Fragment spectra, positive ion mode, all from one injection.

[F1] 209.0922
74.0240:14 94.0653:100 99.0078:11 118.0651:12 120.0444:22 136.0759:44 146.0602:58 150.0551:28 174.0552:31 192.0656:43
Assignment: [M+H]+, C10H12N2O3, Nc1ccccc1C(=O)CC(N)C(=O)O, Kynurenine [level 2]. Class: Organic oxygen compounds / Organooxygen compounds. RT 25 s.

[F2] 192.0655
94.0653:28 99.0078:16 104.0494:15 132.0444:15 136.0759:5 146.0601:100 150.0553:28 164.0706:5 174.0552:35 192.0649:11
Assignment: Peaks explained: 174.0552 C10H8NO2+, 150.0553 C8H8NO2+, 146.0601 C9H8NO+, 132.0444 C8H6NO+, 99.0078 C4H3O3+, 94.0653 C6H8N+. Composition C10H10NO3+; not identified further. Estimated probability 1.00. RT 26 s.

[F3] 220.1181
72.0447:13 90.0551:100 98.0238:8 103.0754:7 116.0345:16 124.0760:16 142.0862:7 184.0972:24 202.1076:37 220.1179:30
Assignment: The precursor loses H2O (water) to 202.1076. Level 2: pantothenic acid | C9H17NO5 | [M+H]+ | O=C(O)CCNC(=O)C(O)C(C)(C)CO. (Organooxygen compounds). RT 28 s.

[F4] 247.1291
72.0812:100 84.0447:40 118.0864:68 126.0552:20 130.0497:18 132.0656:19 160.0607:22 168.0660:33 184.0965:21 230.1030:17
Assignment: Peaks explained: 118.0864 C5H12NO2+, 84.0447 C4H6NO+, 72.0812 C4H10N+. C10H19N2O5+; most likely C10H18N2O5 as [M+H]+. No structure assigned. Likely class: Carboxylic acids and derivatives. Estimated probability 0.97. RT 28 s.
Structure candidates for C10H18N2O5 [M+H]+, most likely first: gamma-glutamylvaline, CC(C)C(NC(=O)CCC(N)C(=O)O)C(=O)O 0.38; 2-amino-5-[[(1S)-1-carboxybutyl]amino]-5-oxopentanoic acid, CCCC(NC(=O)CCC(N)C(=O)O)C(=O)O 0.16; something else 0.46

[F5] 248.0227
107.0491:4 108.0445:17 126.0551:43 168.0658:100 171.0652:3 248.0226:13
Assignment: Assigned ions: 168.0658 C8H10NO3+, 126.0551 C6H8NO2+, 108.0445 C6H6NO+, 107.0491 C7H7O+. C8H10NO6S+; most likely C8H9NO6S as [M+H]+. No structure assigned. Likely class: Organic sulfuric acids and derivatives. Estimated probability 0.99. RT 29 s.
Structure candidates for C8H9NO6S [M+H]+, most likely first: (5-acetamido-2-hydroxyphenyl) hydrogen sulfate, CC(=O)Nc1ccc(O)c(OS(=O)(=O)O)c1 0.30; CC(=O)Nc1ccc(OS(=O)(=O)O)c(O)c1 (in silico) 0.08; 4-(acetylamino)-3-hydroxyphenyl hydrogen sulfate, CC(=O)Nc1ccc(OS(=O)(=O)O)cc1O 0.05; something else 0.57

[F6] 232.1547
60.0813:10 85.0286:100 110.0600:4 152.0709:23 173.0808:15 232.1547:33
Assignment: Fragment formulas: 173.0808 C8H13O4+, 152.0709 C8H10NO2+, 85.0286 C4H5O2+, 60.0813 C3H10N+. Level 3: CAR 4:0 | C11H21NO4 | [M+H]+. RT 37 s.

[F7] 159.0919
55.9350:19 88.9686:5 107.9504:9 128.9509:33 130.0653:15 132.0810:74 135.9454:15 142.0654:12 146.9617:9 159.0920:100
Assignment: Composition C10H11N2+; not identified further. Estimated probability 0.96. RT 42 s.

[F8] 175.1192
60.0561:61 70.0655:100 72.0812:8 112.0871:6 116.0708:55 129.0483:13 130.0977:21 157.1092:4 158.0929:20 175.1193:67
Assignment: Peaks explained: 130.0977 C5H12N3O+, 116.0708 C5H10NO2+, 70.0655 C4H8N+. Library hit: Arginine; C6H14N4O2; [M+H]+; N=C(N)NCCCC(N)C(=O)O. Stereochemistry is not determined. Class: Organic acids and derivatives / Carboxylic acids and derivatives. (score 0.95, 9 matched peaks). RT 50 s.

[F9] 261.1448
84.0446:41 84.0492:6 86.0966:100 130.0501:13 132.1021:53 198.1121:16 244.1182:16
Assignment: Peaks explained: 244.1182 C11H18NO5+, 132.1021 C6H14NO2+, 86.0966 C5H12N+, 84.0446 C4H6NO+. Level 2: gamma-Glutamylleucine | C11H20N2O5 | [M+H]+ | CC(C)CC(NC(=O)CCC(N)C(=O)O)C(=O)O Isomers are not excluded. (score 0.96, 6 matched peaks). RT 51 s.

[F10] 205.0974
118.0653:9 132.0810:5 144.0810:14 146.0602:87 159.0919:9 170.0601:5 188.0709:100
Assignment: Assigned ions: 188.0709 C11H10NO2+, 146.0602 C9H8NO+, 144.0810 C10H10N+, 118.0653 C8H8N+. Tryptophan, C11H12N2O2, [M+H]+, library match (level 2). SMILES NC(Cc1c[nH]c2ccccc12)C(=O)O Ambiguous: O=C(O)CNCc1c[nH]c2ccccc12 fits too. (Indoles and derivatives). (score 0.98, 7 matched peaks). RT 54 s.

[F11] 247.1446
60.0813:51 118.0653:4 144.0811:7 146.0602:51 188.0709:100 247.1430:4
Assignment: Neutral losses: C3H9N (trimethylamine) to 188.0709. Marker ions: 60.0813 protonated trimethylamine. [M+H]+, C14H18N2O2, C[N+](C)(C)C(Cc1c[nH]c2ccccc12)C(=O)[O-], Hypaphorine [level 2] Regioisomers cannot be ruled out by MS2. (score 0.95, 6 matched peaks). RT 59 s.

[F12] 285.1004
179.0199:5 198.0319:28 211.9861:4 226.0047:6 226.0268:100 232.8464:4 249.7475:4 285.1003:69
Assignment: Composition C14H18KN2O2+; not identified further. Another ion of the same compound would help confirm this. Estimated probability 0.98. RT 74 s.

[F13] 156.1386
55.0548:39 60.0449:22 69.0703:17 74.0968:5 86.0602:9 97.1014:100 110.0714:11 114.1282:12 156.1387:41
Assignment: Fragments: 97.1014 C7H13+, 55.0548 C4H7+. Composition C9H18NO+; not identified further. Estimated probability 0.99. RT 81 s.

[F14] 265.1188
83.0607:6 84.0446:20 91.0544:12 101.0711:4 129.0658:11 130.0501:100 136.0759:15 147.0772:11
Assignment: Neutral losses: C5H7NO3 (pyroglutamic acid) to 136.0759. Diagnostic: 91.0544 benzyl/tropylium. Phenylacetylglutamine, C13H16N2O4, [M+H]+, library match (level 2). SMILES NC(=O)CCC(NC(=O)Cc1ccccc1)C(=O)O. Belongs to Organic acids and derivatives / Carboxylic acids and derivatives. RT 83 s.

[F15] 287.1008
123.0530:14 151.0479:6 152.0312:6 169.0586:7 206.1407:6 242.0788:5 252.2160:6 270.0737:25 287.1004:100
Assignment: The precursor loses H3N (ammonia) to 270.0737. [M+Na]+ of Phenylacetylglutamine (C13H16N2O4); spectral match. C(CCC(N)=O)(NC(=O)Cc1ccccc1)C(=O)O No standard was run, so an isomer is possible. Compound class: Carboxylic acids and derivatives. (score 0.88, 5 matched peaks). RT 100 s.

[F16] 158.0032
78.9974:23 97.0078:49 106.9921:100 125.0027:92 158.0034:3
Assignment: No annotation. RT 118 s.

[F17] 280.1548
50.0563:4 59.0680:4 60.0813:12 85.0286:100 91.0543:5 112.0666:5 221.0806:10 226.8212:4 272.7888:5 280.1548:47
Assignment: Peaks explained: 221.0806 C12H13O4+, 85.0286 C4H5O2+, 60.0813 C3H10N+. Composition C15H22NO4+; not identified further. Likely class: Fatty Acyls. Estimated probability 1.00. RT 119 s.

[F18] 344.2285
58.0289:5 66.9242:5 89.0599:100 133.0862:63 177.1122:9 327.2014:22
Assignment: Main product ions: 327.2014 C14H31O8+, 177.1122 C8H17O4+, 133.0862 C6H13O3+, 89.0599 C4H9O2+. heptaethylene glycol, OCCOCCOCCOCCOCCOCCOCCO; C14H30O8, [M+NH4]+. No standard was run. Likely class: Organooxygen compounds. Estimated probability 0.95. RT 119 s.
Structure candidates for C14H30O8 [M+NH4]+, most likely first: heptaethylene glycol, OCCOCCOCCOCCOCCOCCOCCO 0.95; something else 0.05

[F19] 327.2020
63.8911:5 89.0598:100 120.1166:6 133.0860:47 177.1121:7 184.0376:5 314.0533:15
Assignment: heptaethylene glycol, OCCOCCOCCOCCOCCOCCOCCO; C14H30O8, [M+H]+. No standard was run. Likely class: Organooxygen compounds. Estimated probability 0.95. RT 119 s.
Structure candidates for C14H30O8 [M+H]+, most likely first: heptaethylene glycol, OCCOCCOCCOCCOCCOCCOCCO 0.95; something else 0.05

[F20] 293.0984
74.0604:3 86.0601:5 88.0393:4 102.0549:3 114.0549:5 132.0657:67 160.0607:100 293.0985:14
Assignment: Assigned ions: 160.0607 C6H10NO4+, 132.0657 C5H10NO3+, 114.0549 C5H8NO2+, 86.0601 C4H8NO+. EDTA, C10H16N2O8, [M+H]+, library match (level 2). SMILES O=C(O)CN(CCN(CC(=O)O)CC(=O)O)CC(=O)O No standard was run, so an isomer is possible. (Carboxylic acids and derivatives). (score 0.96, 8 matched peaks). RT 126 s.

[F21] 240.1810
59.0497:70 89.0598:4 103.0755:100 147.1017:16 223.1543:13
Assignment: Fragments: 147.1017 C7H15O3+, 103.0755 C5H11O2+, 59.0497 C3H7O+. Tetraglyme, COCCOCCOCCOCCOC; C10H22O5, [M+NH4]+. No standard was run. Likely class: Organooxygen compounds. Estimated probability 0.99. RT 130 s.
Structure candidates for C10H22O5 [M+NH4]+, most likely first: Tetraglyme, COCCOCCOCCOCCOC 0.99; something else 0.01

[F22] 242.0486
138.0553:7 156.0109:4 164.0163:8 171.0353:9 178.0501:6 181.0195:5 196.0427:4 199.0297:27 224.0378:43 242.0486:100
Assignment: Peaks explained: 224.0378 C10H10NO3S+, 164.0163 C8H6NOS+, 138.0553 C7H8NO2+. C10H12NO4S+; most likely C10H11NO4S as [M+H]+. No structure assigned. Estimated probability 0.75. RT 133 s.

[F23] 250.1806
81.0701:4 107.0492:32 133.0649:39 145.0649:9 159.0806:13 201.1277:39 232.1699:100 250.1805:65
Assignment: Assigned ions: 232.1699 C15H22NO+, 201.1277 C14H17O+, 133.0649 C9H9O+, 107.0492 C7H7O+. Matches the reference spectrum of N,O-Didesvenlafaxine. Formula C15H23NO2, ion [M+H]+, structure CNCC(c1ccc(O)cc1)C1(O)CCCCC1. Stereochemistry is not determined. RT 134 s.

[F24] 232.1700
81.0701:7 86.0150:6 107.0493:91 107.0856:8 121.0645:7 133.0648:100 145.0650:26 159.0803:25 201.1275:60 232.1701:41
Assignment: Assigned ions: 201.1275 C14H17O+, 145.0650 C10H9O+, 133.0648 C9H9O+, 107.0493 C7H7O+. Composition C15H22NO+; not identified further. Estimated probability 1.00. Possibly an in-source product of F23. RT 134 s.

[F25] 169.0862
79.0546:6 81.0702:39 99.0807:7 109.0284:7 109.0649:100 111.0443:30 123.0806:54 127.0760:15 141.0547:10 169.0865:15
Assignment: C9H13O3+; most likely C9H12O3 as [M+H]+. No structure assigned. Estimated probability 0.79. RT 135 s.
Structure candidates for C9H12O3 [M+H]+, most likely first: 3-methyl-2-(3-oxobutyl)-2H-furan-5-one, CC(=O)CCC1OC(=O)C=C1C 0.24; CC(=O)CCC1=C(C)COC1=O (in silico) 0.08; 3,5-dimethyl-5-(2-oxopropyl)furan-2-one, CC(=O)CC1(C)C=C(C)C(=O)O1 0.05; 2-(3-oxobutyl)cyclopentane-1,3-dione, CC(=O)CCC1C(=O)CCC1=O 0.03; something else 0.60

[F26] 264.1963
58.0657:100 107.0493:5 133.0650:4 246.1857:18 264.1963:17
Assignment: Main product ions: 246.1857 C16H24NO+, 133.0650 C9H9O+, 107.0493 C7H7O+, 58.0657 C3H8N+. Neutral formula C16H25NO2 ([M+H]+); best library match Desvenlafaxine, SMILES CN(C)CC(c1ccc(O)cc1)C1(O)CCCCC1. Isomers are not excluded. RT 137 s.

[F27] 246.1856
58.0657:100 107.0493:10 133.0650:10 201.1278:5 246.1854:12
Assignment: Composition C16H24NO+; not identified further. Estimated probability 1.00. May be an in-source fragment of F26. RT 137 s.

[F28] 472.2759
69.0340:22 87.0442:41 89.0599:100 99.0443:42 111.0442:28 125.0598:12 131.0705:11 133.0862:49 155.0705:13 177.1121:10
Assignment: Assigned ions: 133.0862 C6H13O3+, 99.0443 C5H7O2+, 89.0599 C4H9O2+, 87.0442 C4H7O2+. C20H42NO11+; most likely C20H38O11 as [M+NH4]+. No structure assigned. Estimated probability 0.95. RT 138 s.
Structure candidates for C20H38O11 [M+NH4]+, most likely first: OCCOCCOCCOCCOC1COC2C(OCCOCCOCCO)COC12 (in silico) 0.12; OCCOCCOCCOCCOC=COC=COCCOCCOCCOCCO (in silico) 0.03; something else 0.85

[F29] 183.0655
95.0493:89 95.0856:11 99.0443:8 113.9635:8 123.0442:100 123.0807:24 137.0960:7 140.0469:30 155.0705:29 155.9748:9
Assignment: Losses: CO (carbon monoxide) to 155.0705. Tentative: Syringaldehyde (C9H10O4, [M+H]+), COc1cc(C=O)cc(OC)c1O, or a close isomer. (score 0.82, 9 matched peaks). RT 143 s.

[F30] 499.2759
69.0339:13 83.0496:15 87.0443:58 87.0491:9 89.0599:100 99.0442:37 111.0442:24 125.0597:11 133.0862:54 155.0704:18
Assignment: Assigned ions: 155.0704 C8H11O3+, 133.0862 C6H13O3+, 111.0442 C6H7O2+, 99.0442 C5H7O2+, 89.0599 C4H9O2+, 87.0443 C4H7O2+. C22H43O12+; most likely C22H42O12 as [M+H]+. No structure assigned. Estimated probability 0.93. RT 145 s.
Structure candidates for C22H42O12 [M+H]+, most likely first: OCCOCCOCCOCCOC1COC2C(OCCOCCOCCOCCO)COC12 0.43; O=C(CCCCC(=O)OCCOCCOCCOCCO)OCCOCCOCCOCCO 0.11; something else 0.46

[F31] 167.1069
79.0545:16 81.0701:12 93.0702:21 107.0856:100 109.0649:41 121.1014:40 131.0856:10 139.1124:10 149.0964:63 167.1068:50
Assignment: Assigned ions: 149.0964 C10H13O+, 121.1014 C9H13+, 109.0649 C7H9O+, 107.0856 C8H11+, 93.0702 C7H9+, 79.0545 C6H7+. Composition C10H15O2+; not identified further. Estimated probability 1.00. RT 146 s.

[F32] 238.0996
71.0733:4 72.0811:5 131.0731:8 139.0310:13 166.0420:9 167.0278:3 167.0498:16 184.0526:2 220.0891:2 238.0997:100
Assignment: Radafaxine, C13H18ClNO2, [M+H-H2O]+, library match (level 2). SMILES CC1NC(C)(C)COC1(O)c1cccc(Cl)c1. (Organoheterocyclic compounds / Oxazinanes). RT 147 s.

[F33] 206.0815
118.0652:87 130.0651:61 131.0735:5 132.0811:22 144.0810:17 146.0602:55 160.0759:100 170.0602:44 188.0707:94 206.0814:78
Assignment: The precursor loses H2O (water) to 188.0707, CH2O2 (formic acid (or H2O + CO)) to 160.0759. [M+H]+, C11H11NO3, O=C(O)C(O)Cc1c[nH]c2ccccc12, Indolelactic acid [level 2] Regioisomers cannot be ruled out by MS2. Compound class: Organoheterocyclic compounds > Indoles and derivatives. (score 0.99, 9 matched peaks). RT 149 s.

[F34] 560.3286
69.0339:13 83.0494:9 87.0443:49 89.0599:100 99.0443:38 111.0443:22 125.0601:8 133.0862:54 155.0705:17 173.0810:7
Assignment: Peaks explained: 155.0705 C8H11O3+, 133.0862 C6H13O3+, 111.0443 C6H7O2+, 99.0443 C5H7O2+, 89.0599 C4H9O2+, 87.0443 C4H7O2+. C24H50NO13+; most likely C24H46O13 as [M+NH4]+. No structure assigned. Estimated probability 0.97. RT 151 s.

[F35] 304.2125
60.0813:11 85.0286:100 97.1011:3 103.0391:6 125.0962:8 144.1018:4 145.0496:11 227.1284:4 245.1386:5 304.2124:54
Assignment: Main product ions: 245.1386 C12H21O5+, 145.0496 C6H9O4+, 125.0962 C8H13O+, 103.0391 C4H7O3+, 85.0286 C4H5O2+, 60.0813 C3H10N+. Fragments are those of a acylcarnitine. Mass fits CAR 8:0;O, C15H29NO5, as [M+H]+. The places of the oxygens and of any double bond are not determined. RT 152 s.

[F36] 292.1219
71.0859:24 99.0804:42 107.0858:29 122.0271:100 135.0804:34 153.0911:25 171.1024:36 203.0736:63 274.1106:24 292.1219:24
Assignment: Peaks explained: 203.0736 C9H15O3S+, 122.0271 C3H8NO2S+. C12H22NO5S+; most likely C12H21NO5S as [M+H]+. No structure assigned. Likely class: Carboxylic acids and derivatives. Estimated probability 0.91. RT 152 s.

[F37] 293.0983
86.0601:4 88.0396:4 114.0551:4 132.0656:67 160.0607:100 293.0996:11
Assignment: Peaks explained: 160.0607 C6H10NO4+, 132.0656 C5H10NO3+, 114.0551 C5H8NO2+, 88.0396 C3H6NO2+, 86.0601 C4H8NO+. Neutral formula C10H16N2O8 ([M+H]+); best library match EDTA, SMILES O=C(O)CN(CCN(CC(=O)O)CC(=O)O)CC(=O)O. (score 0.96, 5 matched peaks). RT 156 s.

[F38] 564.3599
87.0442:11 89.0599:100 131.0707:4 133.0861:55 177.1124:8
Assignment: Fragments: 177.1124 C8H17O4+, 133.0861 C6H13O3+, 131.0707 C6H11O3+, 89.0599 C4H9O2+, 87.0442 C4H7O2+. Tentative: dodecaethylene glycol (C24H50O13, [M+NH4]+), C(COCCOCCOCCOCCOCCOCCO)OCCOCCOCCOCCOCCO, or a close isomer. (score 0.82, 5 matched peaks). RT 156 s.

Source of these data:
Source: Homo sapiens
Acquired on: Q Exactive
Sample metadata: clinical group: osteoarthritis; material: plasma
Project: 05122022 Osteoarthritis plasma
